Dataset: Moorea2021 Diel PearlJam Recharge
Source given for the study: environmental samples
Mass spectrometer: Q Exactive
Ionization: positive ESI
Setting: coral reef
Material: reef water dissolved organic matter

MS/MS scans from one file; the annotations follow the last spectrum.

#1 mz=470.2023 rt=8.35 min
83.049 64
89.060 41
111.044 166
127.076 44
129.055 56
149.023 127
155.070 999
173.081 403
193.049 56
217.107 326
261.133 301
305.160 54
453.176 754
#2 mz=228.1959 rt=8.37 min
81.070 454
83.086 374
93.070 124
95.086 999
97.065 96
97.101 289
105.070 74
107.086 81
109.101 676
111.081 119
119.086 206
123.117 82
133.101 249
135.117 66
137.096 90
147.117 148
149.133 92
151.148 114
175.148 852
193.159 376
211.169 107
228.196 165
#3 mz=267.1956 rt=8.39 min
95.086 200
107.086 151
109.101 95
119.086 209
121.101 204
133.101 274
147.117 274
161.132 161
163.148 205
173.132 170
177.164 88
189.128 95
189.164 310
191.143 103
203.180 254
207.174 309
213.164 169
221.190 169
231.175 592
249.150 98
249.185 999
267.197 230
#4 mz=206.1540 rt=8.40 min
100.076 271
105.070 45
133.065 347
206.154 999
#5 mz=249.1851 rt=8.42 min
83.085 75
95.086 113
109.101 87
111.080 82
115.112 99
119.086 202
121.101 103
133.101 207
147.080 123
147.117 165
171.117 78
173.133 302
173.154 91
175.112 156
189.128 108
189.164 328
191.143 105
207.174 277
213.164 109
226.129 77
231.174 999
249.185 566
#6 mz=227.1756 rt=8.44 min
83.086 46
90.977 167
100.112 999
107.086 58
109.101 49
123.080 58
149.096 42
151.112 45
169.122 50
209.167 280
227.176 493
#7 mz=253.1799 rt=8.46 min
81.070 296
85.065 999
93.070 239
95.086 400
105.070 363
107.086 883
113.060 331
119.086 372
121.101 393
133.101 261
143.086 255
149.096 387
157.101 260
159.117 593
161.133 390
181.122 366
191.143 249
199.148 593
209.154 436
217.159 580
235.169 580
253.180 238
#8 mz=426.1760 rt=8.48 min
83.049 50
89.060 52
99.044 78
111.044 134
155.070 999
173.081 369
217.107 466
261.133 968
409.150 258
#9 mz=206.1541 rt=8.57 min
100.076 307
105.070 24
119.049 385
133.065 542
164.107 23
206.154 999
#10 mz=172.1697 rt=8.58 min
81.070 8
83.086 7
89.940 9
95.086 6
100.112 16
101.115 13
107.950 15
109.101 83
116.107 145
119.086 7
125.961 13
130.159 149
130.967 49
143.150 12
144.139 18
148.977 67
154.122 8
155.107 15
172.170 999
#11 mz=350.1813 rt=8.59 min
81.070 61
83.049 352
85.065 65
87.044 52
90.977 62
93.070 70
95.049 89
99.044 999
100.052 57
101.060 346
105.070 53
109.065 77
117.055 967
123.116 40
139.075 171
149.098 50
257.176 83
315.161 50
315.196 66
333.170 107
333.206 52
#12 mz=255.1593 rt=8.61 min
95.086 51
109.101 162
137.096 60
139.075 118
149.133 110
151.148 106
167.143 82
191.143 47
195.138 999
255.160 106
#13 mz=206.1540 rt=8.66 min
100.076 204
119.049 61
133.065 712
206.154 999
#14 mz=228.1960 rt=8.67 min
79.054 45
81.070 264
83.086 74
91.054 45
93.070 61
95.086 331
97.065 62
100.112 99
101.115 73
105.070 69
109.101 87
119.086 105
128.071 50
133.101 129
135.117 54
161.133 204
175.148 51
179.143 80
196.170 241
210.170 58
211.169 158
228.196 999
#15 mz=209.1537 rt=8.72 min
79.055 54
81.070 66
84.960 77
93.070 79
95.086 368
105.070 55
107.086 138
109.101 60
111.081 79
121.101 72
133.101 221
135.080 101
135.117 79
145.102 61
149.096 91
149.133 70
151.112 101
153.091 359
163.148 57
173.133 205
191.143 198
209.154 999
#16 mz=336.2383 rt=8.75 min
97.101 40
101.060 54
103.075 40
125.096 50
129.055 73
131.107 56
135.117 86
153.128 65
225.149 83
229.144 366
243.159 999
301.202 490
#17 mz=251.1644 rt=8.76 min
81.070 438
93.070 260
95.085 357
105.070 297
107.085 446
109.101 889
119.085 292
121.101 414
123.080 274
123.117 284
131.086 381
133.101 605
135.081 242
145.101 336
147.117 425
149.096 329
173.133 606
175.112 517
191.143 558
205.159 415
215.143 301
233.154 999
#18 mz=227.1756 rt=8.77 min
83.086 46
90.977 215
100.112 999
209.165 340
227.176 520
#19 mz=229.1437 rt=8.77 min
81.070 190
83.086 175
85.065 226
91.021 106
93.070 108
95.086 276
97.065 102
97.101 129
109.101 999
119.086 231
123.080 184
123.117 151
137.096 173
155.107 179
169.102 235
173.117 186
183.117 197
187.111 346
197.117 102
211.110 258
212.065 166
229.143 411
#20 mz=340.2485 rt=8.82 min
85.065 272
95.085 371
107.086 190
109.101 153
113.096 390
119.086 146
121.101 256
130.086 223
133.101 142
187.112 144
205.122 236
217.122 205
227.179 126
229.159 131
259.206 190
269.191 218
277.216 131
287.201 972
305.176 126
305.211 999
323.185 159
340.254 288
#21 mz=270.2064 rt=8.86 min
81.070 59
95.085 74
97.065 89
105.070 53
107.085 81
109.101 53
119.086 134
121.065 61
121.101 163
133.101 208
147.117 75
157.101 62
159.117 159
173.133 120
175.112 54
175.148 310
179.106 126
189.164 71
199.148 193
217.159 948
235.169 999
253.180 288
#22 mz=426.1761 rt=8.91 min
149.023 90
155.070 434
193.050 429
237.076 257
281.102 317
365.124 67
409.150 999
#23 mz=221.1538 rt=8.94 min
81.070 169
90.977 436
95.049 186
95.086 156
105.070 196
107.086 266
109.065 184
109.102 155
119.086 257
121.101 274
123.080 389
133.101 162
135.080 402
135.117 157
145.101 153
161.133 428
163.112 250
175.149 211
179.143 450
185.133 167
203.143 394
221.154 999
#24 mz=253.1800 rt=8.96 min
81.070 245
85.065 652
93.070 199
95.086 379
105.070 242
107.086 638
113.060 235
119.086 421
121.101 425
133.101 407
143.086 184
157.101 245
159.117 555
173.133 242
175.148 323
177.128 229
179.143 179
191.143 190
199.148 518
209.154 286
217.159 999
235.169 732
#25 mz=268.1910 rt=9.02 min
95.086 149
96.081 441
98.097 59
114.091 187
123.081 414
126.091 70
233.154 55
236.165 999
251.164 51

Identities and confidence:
1 (470.2023): Likely formula C22H28O10 ([M+NH4]+, ion C22H32NO10+). Likely class: Carboxylic acids and derivatives.
Candidates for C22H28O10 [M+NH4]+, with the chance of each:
  O=C1CCCCC(=O)OCCOCCOC(=O)c2ccccc2C(=O)OCCOCCO1, p=0.43
  O=C1CCCCC(=O)OCCOCCOC(=O)c2cccc(c2)C(=O)OCCOCCO1, p=0.05
  O=C1CCCCC(=O)OCCOC(=O)c2ccccc2C(=O)OCCOCCOCCO1 (in silico), p=0.04
  other, p=0.48
Annotated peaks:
  83.049 = C5H7O+
  89.060 = C4H9O2+
  111.044 = C6H7O2+
  127.076 = C7H11O2+
  129.055 = C6H9O3+
  149.023 = C8H5O3+
  155.070 = C8H11O3+
  173.081 = C8H13O4+
  193.049 = C10H9O4+
  217.107 = C10H17O5+
  261.133 = C12H21O6+
  305.160 = C14H25O7+
  453.176 = C22H29O10+
2 (228.1959): The ion is C13H26NO2+. Likely class: Fatty Acyls.
Annotated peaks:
  81.070 = C6H9+
  83.086 = C6H11+
  93.070 = C7H9+
  95.086 = C7H11+
  97.065 = C6H9O+
  97.101 = C7H13+
  105.070 = C8H9+
  107.086 = C8H11+
  109.101 = C8H13+
  111.081 = C7H11O+
  119.086 = C9H11+
  123.117 = C9H15+
  133.101 = C10H13+
  135.117 = C10H15+
  147.117 = C11H15+
  149.133 = C11H17+
  151.148 = C11H19+
  175.148 = C13H19+
  193.159 = C13H21O+
  211.169 = C13H23O2+
  228.196 = precursor
3 (267.1956): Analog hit: 12,15-dihydroxy-7-methyl-8-oxabicyclo[11.3.0]hexadeca-2,10-dien-9-one | CC1CCCC=CC2CC(O)CC2C(O)C=CC(=O)O1 | [M+H-H2O]+ | delta +4.0313 | +H4. That gives C16H27O3+. The formula is firmer than the structure.
Annotated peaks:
  95.086 = C7H11+
  107.086 = C8H11+
  109.101 = C8H13+
  119.086 = C9H11+
  121.101 = C9H13+
  133.101 = C10H13+
  147.117 = C11H15+
  161.132 = C12H17+
  163.148 = C12H19+
  173.132 = C13H17+
  177.164 = C13H21+
  189.164 = C14H21+
  203.180 = C15H23+
  207.174 = C14H23O+
  213.164 = C16H21+
  221.190 = C15H25O+
  231.175 = C16H23O+
  249.185 = C16H25O2+
  267.197 = precursor
4 (206.1540): Likely formula C13H19NO ([M+H]+, ion C13H20NO+). Likely class: Benzene and substituted derivatives.
Annotated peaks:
  100.076 = C5H10NO+
  105.070 = C8H9+
  133.065 = C9H9O+
  206.154 = precursor
5 (249.1851): The ion is C16H25O2+.
Annotated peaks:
  83.085 = C6H11+
  95.086 = C7H11+
  109.101 = C8H13+
  111.080 = C7H11O+
  115.112 = C7H15O+
  119.086 = C9H11+
  121.101 = C9H13+
  133.101 = C10H13+
  147.080 = C10H11O+
  147.117 = C11H15+
  171.117 = C13H15+
  173.133 = C13H17+
  173.154 = C10H21O2+
  175.112 = C12H15O+
  189.128 = C13H17O+
  189.164 = C14H21+
  191.143 = C13H19O+
  207.174 = C14H23O+
  213.164 = C16H21+
  231.174 = C16H23O+
  249.185 = precursor
6 (227.1756): The ion is C12H23N2O2+.
Annotated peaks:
  83.086 = C6H11+
  100.112 = C6H14N+
  107.086 = C8H11+
  109.101 = C8H13+
  123.080 = C8H11O+
  149.096 = C10H13O+
  151.112 = C10H15O+
  169.122 = C10H17O2+
  227.176 = precursor
7 (253.1799): Likely formula C15H24O3 ([M+H]+, ion C15H25O3+).
Annotated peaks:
  81.070 = C6H9+
  85.065 = C5H9O+
  93.070 = C7H9+
  95.086 = C7H11+
  105.070 = C8H9+
  107.086 = C8H11+
  113.060 = C6H9O2+
  119.086 = C9H11+
  121.101 = C9H13+
  133.101 = C10H13+
  149.096 = C10H13O+
  157.101 = C12H13+
  159.117 = C12H15+
  161.133 = C12H17+
  181.122 = C11H17O2+
  191.143 = C13H19O+
  199.148 = C15H19+
  209.154 = C13H21O2+
  217.159 = C15H21O+
  235.169 = C15H23O2+
  253.180 = precursor
8 (426.1760): Likely formula C20H24O9 ([M+NH4]+, ion C20H28NO9+). Likely class: Carboxylic acids and derivatives.
Candidates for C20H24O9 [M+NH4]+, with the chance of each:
  O=C1CCCCC(=O)OCCOC(=O)c2ccccc2C(=O)OCCOCCO1, p=0.42
  O=C1CCCCC(=O)OCCOC(=O)c2cccc(c2)C(=O)OCCOCCO1, p=0.12
  other, p=0.46
Annotated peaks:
  83.049 = C5H7O+
  89.060 = C4H9O2+
  99.044 = C5H7O2+
  111.044 = C6H7O2+
  155.070 = C8H11O3+
  173.081 = C8H13O4+
  217.107 = C10H17O5+
  261.133 = C12H21O6+
  409.150 = C20H25O9+
9 (206.1541): Likely formula C13H19NO ([M+H]+, ion C13H20NO+). Likely class: Benzene and substituted derivatives.
Annotated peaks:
  100.076 = C5H10NO+
  105.070 = C8H9+
  119.049 = C8H7O+
  133.065 = C9H9O+
  164.107 = C10H14NO+
  206.154 = precursor
10 (172.1697): Likely formula C10H21NO ([M+H]+, ion C10H22NO+).
Candidates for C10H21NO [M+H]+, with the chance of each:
  N,N-Dibutylacetamide, CCCCN(CCCC)C(C)=O, p=0.12
  other, p=0.88
Annotated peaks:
  81.070 = C6H9+
  83.086 = C6H11+
  95.086 = C7H11+
  100.112 = C6H14N+
  109.101 = C8H13+
  116.107 = C6H14NO+
  130.159 = C8H20N+
  144.139 = C8H18NO+
  172.170 = precursor
11 (350.1813): The ion is C15H28NO8+.
Annotated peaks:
  81.070 = C6H9+
  83.049 = C5H7O+
  85.065 = C5H9O+
  87.044 = C4H7O2+
  93.070 = C7H9+
  95.049 = C6H7O+
  99.044 = C5H7O2+
  101.060 = C5H9O2+
  105.070 = C8H9+
  109.065 = C7H9O+
  117.055 = C5H9O3+
  123.116 = C9H15+
  139.075 = C8H11O2+
  257.176 = C14H25O4+
12 (255.1593): The ion is C14H23O4+.
Annotated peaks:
  95.086 = C7H11+
  109.101 = C8H13+
  137.096 = C9H13O+
  139.075 = C8H11O2+
  149.133 = C11H17+
  151.148 = C11H19+
  167.143 = C11H19O+
  191.143 = C13H19O+
  195.138 = C12H19O2+
  255.160 = precursor
13 (206.1540): Likely formula C13H19NO ([M+H]+, ion C13H20NO+). Likely class: Benzene and substituted derivatives.
Annotated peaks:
  100.076 = C5H10NO+
  119.049 = C8H7O+
  133.065 = C9H9O+
  206.154 = precursor
14 (228.1960): The ion is C13H26NO2+.
Annotated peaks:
  79.054 = C6H7+
  81.070 = C6H9+
  83.086 = C6H11+
  91.054 = C7H7+
  93.070 = C7H9+
  95.086 = C7H11+
  97.065 = C6H9O+
  100.112 = C6H14N+
  105.070 = C8H9+
  109.101 = C8H13+
  119.086 = C9H11+
  128.071 = C6H10NO2+
  133.101 = C10H13+
  135.117 = C10H15+
  161.133 = C12H17+
  175.148 = C13H19+
  179.143 = C12H19O+
  196.170 = C12H22NO+
  211.169 = C13H23O2+
  228.196 = precursor
15 (209.1537): The ion is C13H21O2+.
Annotated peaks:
  79.055 = C6H7+
  81.070 = C6H9+
  93.070 = C7H9+
  95.086 = C7H11+
  105.070 = C8H9+
  107.086 = C8H11+
  109.101 = C8H13+
  111.081 = C7H11O+
  121.101 = C9H13+
  133.101 = C10H13+
  135.080 = C9H11O+
  135.117 = C10H15+
  145.102 = C11H13+
  149.096 = C10H13O+
  149.133 = C11H17+
  151.112 = C10H15O+
  153.091 = C9H13O2+
  163.148 = C12H19+
  173.133 = C13H17+
  191.143 = C13H19O+
  209.154 = precursor
16 (336.2383): Likely formula C16H30O6 ([M+NH4]+, ion C16H34NO6+).
Annotated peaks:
  97.101 = C7H13+
  101.060 = C5H9O2+
  103.075 = C5H11O2+
  125.096 = C8H13O+
  129.055 = C6H9O3+
  131.107 = C7H15O2+
  135.117 = C10H15+
  153.128 = C10H17O+
  225.149 = C13H21O3+
  243.159 = C13H23O4+
  301.202 = C16H29O5+
17 (251.1644): No annotation.
18 (227.1756): The ion is C12H23N2O2+.
Annotated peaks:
  83.086 = C6H11+
  100.112 = C6H14N+
  209.165 = C12H21N2O+
  227.176 = precursor
19 (229.1437): The ion is C12H21O4+.
Candidates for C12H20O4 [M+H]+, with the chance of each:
  1,10-dimethyl ester-2-decenedioic acid, COC(=O)C=CCCCCCCC(=O)OC, p=0.16
  dimethyl (E)-dec-3-enedioate, COC(=O)CC=CCCCCCC(=O)OC, p=0.05
  COC(=O)C1CCC(C)(C(=O)OC)C1(C)C, p=0.04
  other, p=0.75
Annotated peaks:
  81.070 = C6H9+
  83.086 = C6H11+
  85.065 = C5H9O+
  93.070 = C7H9+
  95.086 = C7H11+
  97.065 = C6H9O+
  97.101 = C7H13+
  109.101 = C8H13+
  119.086 = C9H11+
  123.080 = C8H11O+
  123.117 = C9H15+
  137.096 = C9H13O+
  155.107 = C9H15O2+
  173.117 = C9H17O3+
  197.117 = C11H17O3+
  229.143 = precursor
20 (340.2485): The ion is C19H34NO4+.
Annotated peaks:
  85.065 = C5H9O+
  95.085 = C7H11+
  107.086 = C8H11+
  109.101 = C8H13+
  113.096 = C7H13O+
  119.086 = C9H11+
  121.101 = C9H13+
  133.101 = C10H13+
  187.112 = C13H15O+
  227.179 = C17H23+
  229.159 = C16H21O+
  259.206 = C18H27O+
  269.191 = C19H25O+
  277.216 = C18H29O2+
  287.201 = C19H27O2+
  305.211 = C19H29O3+
21 (270.2064): Likely formula C15H24O3 ([M+NH4]+, ion C15H28NO3+).
Annotated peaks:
  81.070 = C6H9+
  95.085 = C7H11+
  97.065 = C6H9O+
  105.070 = C8H9+
  107.085 = C8H11+
  109.101 = C8H13+
  119.086 = C9H11+
  121.065 = C8H9O+
  121.101 = C9H13+
  133.101 = C10H13+
  147.117 = C11H15+
  157.101 = C12H13+
  159.117 = C12H15+
  173.133 = C13H17+
  175.112 = C12H15O+
  175.148 = C13H19+
  189.164 = C14H21+
  199.148 = C15H19+
  217.159 = C15H21O+
  235.169 = C15H23O2+
  253.180 = C15H25O3+
22 (426.1761): Likely formula C20H24O9 ([M+NH4]+, ion C20H28NO9+). Likely class: Carboxylic acids and derivatives.
Candidates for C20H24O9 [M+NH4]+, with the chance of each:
  O=C1CCCCC(=O)OCCOC(=O)c2cccc(c2)C(=O)OCCOCCO1, p=0.10
  O=C1CCCCC(=O)OCCOC(=O)c2ccccc2C(=O)OCCOCCO1, p=0.05
  other, p=0.85
Annotated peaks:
  149.023 = C8H5O3+
  155.070 = C8H11O3+
  193.050 = C10H9O4+
  237.076 = C12H13O5+
  281.102 = C14H17O6+
  365.124 = C18H21O8+
  409.150 = C20H25O9+
23 (221.1538): The ion is C14H21O2+.
Annotated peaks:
  81.070 = C6H9+
  95.049 = C6H7O+
  95.086 = C7H11+
  105.070 = C8H9+
  107.086 = C8H11+
  109.065 = C7H9O+
  109.102 = C8H13+
  119.086 = C9H11+
  121.101 = C9H13+
  123.080 = C8H11O+
  133.101 = C10H13+
  135.080 = C9H11O+
  135.117 = C10H15+
  145.101 = C11H13+
  161.133 = C12H17+
  163.112 = C11H15O+
  175.149 = C13H19+
  179.143 = C12H19O+
  185.133 = C14H17+
  203.143 = C14H19O+
  221.154 = precursor
24 (253.1800): The ion is C15H25O3+.
Annotated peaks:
  81.070 = C6H9+
  85.065 = C5H9O+
  93.070 = C7H9+
  95.086 = C7H11+
  105.070 = C8H9+
  107.086 = C8H11+
  113.060 = C6H9O2+
  119.086 = C9H11+
  121.101 = C9H13+
  133.101 = C10H13+
  157.101 = C12H13+
  159.117 = C12H15+
  173.133 = C13H17+
  175.148 = C13H19+
  177.128 = C12H17O+
  179.143 = C12H19O+
  191.143 = C13H19O+
  199.148 = C15H19+
  209.154 = C13H21O2+
  217.159 = C15H21O+
  235.169 = C15H23O2+
25 (268.1910): The ion is C15H26NO3+.
Annotated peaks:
  95.086 = C7H11+
  96.081 = C6H10N+
  98.097 = C6H12N+
  114.091 = C6H12NO+
  123.081 = C8H11O+
  126.091 = C7H12NO+
  233.154 = C15H21O2+
  236.165 = C14H22NO2+
  251.164 = C15H23O3+
